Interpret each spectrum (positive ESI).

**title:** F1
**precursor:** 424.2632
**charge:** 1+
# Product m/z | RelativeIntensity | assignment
223.1124 | 21 | C16H15O+
224.1202 | 4 | 
225.1285 | 19 | 
251.1425 | 100 | C18H19O+
252.1521 | 10 | 
301.1575 | 18 | C22H21O+
302.1577 | 4 | 
329.1909 | 13 | C24H25O+
END
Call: C30H34NO+; most likely C30H30O as [M+NH4]+. No structure assigned. (p = 0.92). Retention 488 s.
Ranked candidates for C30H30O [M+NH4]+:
- 2,4,6-tris(1-phenylethyl)phenol, CC(c1ccccc1)c1cc(C(C)c2ccccc2)c(O)c(C(C)c2ccccc2)c1: 29%
- 2,3,6-tris(1-phenylethyl)phenol, CC(c1ccccc1)c1ccc(C(C)c2ccccc2)c(C(C)c2ccccc2)c1O: 8%
- 2,4,5-tris(1-phenylethyl)phenol, CC(c1ccccc1)c1cc(C(C)c2ccccc2)c(C(C)c2ccccc2)cc1O: 7%
- not listed: 56%

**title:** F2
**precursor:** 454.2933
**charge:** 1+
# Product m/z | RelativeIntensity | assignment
197.1232 | 14 | 
205.1647 | 16 | 
223.1421 | 8 | 
227.1034 | 8 | C8H20O5P+
229.1451 | 14 | C15H19NO+•
241.1230 | 10 | C16H17O2+
243.1431 | 15 | 
258.0620 | 19 | 
261.8815 | 11 | 
266.9272 | 12 | 
272.0211 | 8 | 
276.9483 | 12 | 
286.2417 | 9 | 
305.0375 | 15 | 
313.2730 | 100 | C19H37O3+
314.1213 | 14 | 
315.2789 | 9 | 
330.2414 | 9 | 
353.2535 | 15 | 
359.2470 | 13 | 
367.2104 | 13 | 
375.0071 | 13 | 
385.2808 | 12 | 
438.9980 | 11 | 
440.0000 | 9 | 
440.2845 | 14 | 
451.2250 | 13 | 
451.3542 | 10 | 
END
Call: lysophosphatidylethanolamine; LPE 16:0; C21H44NO7P; [M+H]+. The spectrum gives chain length, not branching or attachment site. Retention 389 s.

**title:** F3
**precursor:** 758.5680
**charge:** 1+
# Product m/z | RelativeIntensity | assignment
184.0751 | 100 | C12H10NO+
185.0771 | 8 | 
186.0669 | 11 | 
215.1039 | 8 | C7H20O5P+
221.1493 | 8 | 
239.0765 | 9 | 
294.1659 | 9 | 
302.2082 | 8 | 
311.2875 | 9 | 
317.0675 | 8 | 
355.2913 | 8 | 
363.1297 | 8 | 
379.2983 | 9 | 
396.2050 | 11 | C21H33O5P+•
399.0207 | 8 | 
408.2611 | 8 | 
428.1153 | 8 | 
434.1190 | 7 | 
471.1892 | 7 | 
483.2900 | 8 | 
494.2690 | 10 | 
542.7823 | 8 | 
566.3043 | 9 | 
598.4846 | 9 | 
641.2945 | 8 | 
702.3880 | 8 | 
721.4335 | 10 | 
723.5730 | 19 | 
END
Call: C42H81NO8P+; most likely C42H80NO8P as [M+H]+. No structure assigned. Likely class: Glycerophospholipids. (p = 1.00). Retention 468 s.

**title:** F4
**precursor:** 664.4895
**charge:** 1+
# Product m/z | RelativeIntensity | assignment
268.2647 | 4 | 
299.2606 | 9 | 
523.4718 | 100 | C33H63O4+
524.4760 | 32 | 
525.4805 | 9 | 
661.4635 | 6 | 
662.4739 | 7 | 
662.6460 | 5 | 
664.4942 | 5 | precursor
END
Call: PE 30:0, C35H70NO8P, [M+H]+; phosphatidylethanolamine by its class-specific fragments. Retention 629 s.

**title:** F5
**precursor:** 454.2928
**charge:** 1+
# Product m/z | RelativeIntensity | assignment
282.2810 | 8 | 
313.2738 | 100 | C19H37O3+
314.2777 | 20 | 
353.2493 | 19 | 
END
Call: LPE 16:0, C21H44NO7P, [M+H]+; lysophosphatidylethanolamine by its class-specific fragments. Retention 386 s.

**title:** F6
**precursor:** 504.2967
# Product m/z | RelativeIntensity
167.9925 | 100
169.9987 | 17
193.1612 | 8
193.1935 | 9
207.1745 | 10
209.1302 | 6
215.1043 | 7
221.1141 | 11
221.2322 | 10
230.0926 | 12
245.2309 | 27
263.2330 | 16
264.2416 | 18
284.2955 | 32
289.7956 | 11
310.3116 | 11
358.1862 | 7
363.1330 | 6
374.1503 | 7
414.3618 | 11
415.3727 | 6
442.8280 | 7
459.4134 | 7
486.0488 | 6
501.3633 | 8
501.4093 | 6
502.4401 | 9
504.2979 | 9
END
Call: Unassigned. Retention 631 s.

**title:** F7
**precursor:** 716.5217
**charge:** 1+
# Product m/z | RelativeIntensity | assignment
263.2358 | 11 | C18H31O+
282.2792 | 6 | C18H36NO+
337.2761 | 5 | 
352.3586 | 10 | C23H46NO+
353.3610 | 5 | 
364.3564 | 42 | C24H46NO+
365.3592 | 14 | 
575.5008 | 100 | C37H67O4+
576.5059 | 40 | 
577.5041 | 8 | 
END
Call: Level 3: PE 34:2 | C39H74NO8P | [M+H]+. Retention 555 s.

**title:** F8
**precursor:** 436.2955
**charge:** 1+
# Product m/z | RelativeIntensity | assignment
180.0811 | 5 | C13H10N+
181.0884 | 5 | 
182.0564 | 10 | 
182.0954 | 12 | C13H12N+
183.0922 | 5 | C12H11N2+
184.1118 | 5 | C13H14N+
196.1114 | 17 | C14H14N+
197.1188 | 10 | 
198.1308 | 17 | 
199.0888 | 14 | 
210.1285 | 23 | C15H16N+
224.1414 | 6 | 
239.1487 | 5 | 
241.1778 | 6 | 
266.1905 | 100 | C19H24N+
267.1475 | 6 | 
267.1939 | 29 | 
268.1962 | 4 | 
284.1749 | 18 | C17H22N3O+
300.1678 | 15 | 
312.1706 | 80 | C18H22N3O2+
313.1712 | 15 | 
END
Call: C27H38N3O2+; most likely C27H37N3O2 as [M+H]+. No structure assigned. (p = 0.95). Retention 426 s.

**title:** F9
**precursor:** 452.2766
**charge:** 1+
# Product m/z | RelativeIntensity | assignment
196.2126 | 11 | 
215.0977 | 11 | 
217.0653 | 8 | 
219.2118 | 23 | 
220.2179 | 8 | 
223.0781 | 8 | 
223.1031 | 6 | 
237.2203 | 22 | C16H29O+
244.0975 | 6 | 
270.2463 | 9 | 
280.2645 | 38 | C18H34NO+
293.2403 | 6 | 
299.2633 | 17 | 
311.2582 | 100 | C19H35O3+
312.2693 | 14 | 
313.2662 | 8 | 
314.2736 | 7 | 
329.1709 | 11 | C13H30O7P+
331.1166 | 8 | 
345.0356 | 6 | 
354.0188 | 7 | 
356.1071 | 11 | 
359.0312 | 8 | 
365.0882 | 6 | 
379.1795 | 6 | 
390.1115 | 9 | 
393.1676 | 6 | 
407.0261 | 8 | 
END
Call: Lipid: LPE 16:1 (C21H42NO7P, [M+H]+). Retention 366 s.

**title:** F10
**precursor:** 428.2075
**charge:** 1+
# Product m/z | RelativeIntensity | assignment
167.9959 | 5 | 
191.1435 | 38 | C13H19O+
192.1461 | 7 | 
260.0199 | 42 | C13H10NOS2+
261.0217 | 9 | 
316.0826 | 100 | C17H18NOS2+
317.0858 | 20 | 
318.0766 | 7 | 
372.1454 | 69 | C21H26NOS2+
373.1499 | 16 | 
374.1403 | 7 | 
428.2058 | 95 | precursor
END
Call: C25H34NOS2+; most likely C25H33NOS2 as [M+H]+. No structure assigned. Likely class: Benzothiazoles. (p = 0.96). Retention 567 s.

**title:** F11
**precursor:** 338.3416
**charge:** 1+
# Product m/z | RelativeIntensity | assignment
256.2631 | 100 | C16H34NO+
257.2673 | 21 | 
284.2944 | 47 | C18H38NO+
285.3030 | 6 | 
338.3412 | 15 | precursor
END
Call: C22H44NO+; most likely C22H43NO as [M+H]+. No structure assigned. (p = 0.93). Retention 565 s.
Ranked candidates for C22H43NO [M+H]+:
- N-cyclohexylhexadecanamide, CCCCCCCCCCCCCCCC(=O)NC1CCCCC1: 21%
- not listed: 79%

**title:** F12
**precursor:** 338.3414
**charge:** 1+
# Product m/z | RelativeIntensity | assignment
167.9941 | 3 | 
256.2639 | 53 | C16H34NO+
257.2721 | 6 | 
284.3058 | 2 | 
338.3407 | 100 | precursor
END
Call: Ion formula C22H44NO+; adduct and structure open. (p = 0.98). Retention 577 s.

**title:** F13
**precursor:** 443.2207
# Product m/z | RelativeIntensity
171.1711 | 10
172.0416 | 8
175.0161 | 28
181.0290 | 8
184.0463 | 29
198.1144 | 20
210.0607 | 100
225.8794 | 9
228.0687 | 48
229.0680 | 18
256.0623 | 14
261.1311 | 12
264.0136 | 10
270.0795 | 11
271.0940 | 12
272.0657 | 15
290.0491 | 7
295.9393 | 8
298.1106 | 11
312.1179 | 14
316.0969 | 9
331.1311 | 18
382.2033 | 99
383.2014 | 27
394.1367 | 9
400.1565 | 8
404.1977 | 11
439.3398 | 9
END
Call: No confident match or formula. Retention 429 s.

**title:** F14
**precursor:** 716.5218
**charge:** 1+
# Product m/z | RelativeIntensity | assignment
239.2373 | 9 | C16H31O+
263.2383 | 7 | 
306.2742 | 4 | 
575.5026 | 100 | C37H67O4+
576.5038 | 46 | 
577.5081 | 13 | 
713.5089 | 8 | 
END
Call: phosphatidylethanolamine; PE 34:2; C39H74NO8P; [M+H]+. Retention 538 s.

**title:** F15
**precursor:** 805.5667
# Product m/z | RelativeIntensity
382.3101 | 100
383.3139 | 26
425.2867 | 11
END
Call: Unassigned. Retention 496 s.

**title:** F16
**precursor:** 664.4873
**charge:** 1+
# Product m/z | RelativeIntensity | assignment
187.0753 | 12 | C12H11O2+
211.1503 | 8 | 
215.0478 | 28 | 
215.1911 | 7 | 
225.0928 | 15 | 
226.0977 | 9 | 
227.1043 | 7 | C8H20O5P+
229.1456 | 6 | 
251.1047 | 20 | C10H20O5P+
255.2114 | 11 | C19H27+
257.2284 | 7 | 
273.1045 | 12 | 
285.2568 | 7 | C21H33+
295.2066 | 9 | C21H27O+
299.2592 | 9 | C18H35O3+
301.1599 | 8 | 
311.1995 | 7 | C21H27O2+
314.2274 | 8 | 
319.1685 | 23 | 
327.0968 | 8 | 
397.3630 | 7 | 
521.4885 | 9 | 
522.4641 | 10 | C29H65NO4P+
523.4706 | 100 | C33H63O4+
524.4720 | 36 | 
525.4788 | 9 | 
661.4667 | 21 | 
662.4680 | 25 | 
END
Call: Level 3: PE 30:0 | C35H70NO8P | [M+H]+. Retention 623 s.

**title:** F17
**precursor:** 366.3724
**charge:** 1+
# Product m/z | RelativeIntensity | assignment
284.2946 | 100 | C18H38NO+
285.2974 | 15 | 
366.3744 | 13 | precursor
END
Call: Ion formula C24H48NO+; adduct and structure open. (p = 0.99). Retention 596 s.
Ranked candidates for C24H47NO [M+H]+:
- N-cyclohexyloctadecanamide, CCCCCCCCCCCCCCCCCC(=O)NC1CCCCC1: 18%
- N-(3-ethylcyclobutyl)octadecanamide, CCCCCCCCCCCCCCCCCC(=O)NC1CC(CC)C1: 6%
- not listed: 76%

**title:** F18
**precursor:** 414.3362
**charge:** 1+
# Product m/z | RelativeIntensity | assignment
191.1426 | 100 | C13H19O+
192.1446 | 18 | 
247.2048 | 31 | C17H27O+
248.2089 | 10 | 
END
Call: C27H44NO2+; most likely C27H40O2 as [M+NH4]+. No structure assigned. Likely class: Benzene and substituted derivatives. (p = 0.96). Retention 507 s.

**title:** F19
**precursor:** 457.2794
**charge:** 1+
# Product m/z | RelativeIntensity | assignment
175.1114 | 4 | C12H15O+
193.1229 | 16 | C12H17O2+
211.1337 | 100 | C12H19O3+
212.1364 | 14 | 
221.0811 | 11 | C12H13O4+
229.1426 | 25 | C12H21O4+
339.1790 | 6 | C18H27O6+
END
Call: Ion formula C24H41O8+; adduct and structure open. (p = 0.97). Retention 410 s.

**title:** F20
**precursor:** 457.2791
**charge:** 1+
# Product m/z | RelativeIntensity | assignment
190.1242 | 5 | 
193.1208 | 23 | 
203.1140 | 5 | 
207.0090 | 7 | 
207.1185 | 7 | 
211.1337 | 100 | C12H19O3+
212.1369 | 32 | 
221.0777 | 11 | 
229.1432 | 70 | C12H21O4+
291.1820 | 5 | 
293.2072 | 6 | 
304.1651 | 6 | 
310.2805 | 6 | 
311.2192 | 16 | 
321.1652 | 15 | 
329.2020 | 6 | 
329.2353 | 7 | 
339.1863 | 8 | 
353.2456 | 11 | 
357.1962 | 6 | 
361.3170 | 6 | 
375.2156 | 5 | C22H31O5+
377.3401 | 6 | 
389.1319 | 6 | 
405.2550 | 9 | 
421.2696 | 6 | 
455.3513 | 20 | 
455.4297 | 5 | 
END
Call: Ion formula C24H41O8+; adduct and structure open. (p = 0.96). Retention 519 s.

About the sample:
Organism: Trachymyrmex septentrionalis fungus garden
Acquired on: maXis
Material: fungus garden
Method: C18 reversed phase, ESI, maXis Q-TOF
Extract: dichloromethane/methanol
Title: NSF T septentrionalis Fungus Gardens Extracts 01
